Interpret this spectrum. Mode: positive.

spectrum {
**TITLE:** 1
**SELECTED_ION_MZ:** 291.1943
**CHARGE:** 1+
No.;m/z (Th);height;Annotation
1;81.070;203;C6H9+
2;93.070;174;C7H9+
3;95.085;282;C7H11+
4;107.086;235;C8H11+
5;109.101;171;C8H13+
6;119.086;223;C9H11+
7;121.101;222;
8;161.133;216;C12H17+
9;166.087;235;
10;171.117;163;C13H15+
11;227.180;559;C17H23+ loss of CH2O2 + H2O
12;245.190;281;
13;273.185;999;C18H25O2+ loss of H2O
14;291.195;953;C18H27O3+ precursor
}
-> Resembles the [M+H-H2O]+ spectrum of Deoxycholic acid (CC(CCC(=O)O)C1CCC2C3CCC4CC(O)CCC4(C)C3CC(O)C12C, m/z 375.2894); the precursor differs by -C6H12. Ion formula C18H27O3+. The link is tentative. RT = 4.4 min

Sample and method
Organism: Mus musculus
Instrument: Q Exactive
Preparation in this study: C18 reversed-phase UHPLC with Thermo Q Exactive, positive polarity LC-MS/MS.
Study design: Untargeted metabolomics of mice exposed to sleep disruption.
Strain: C57BL/6N
Method: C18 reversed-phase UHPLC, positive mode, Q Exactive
Treatment: sleep disruption (group not specified)
Data set: ONR MouseStudy
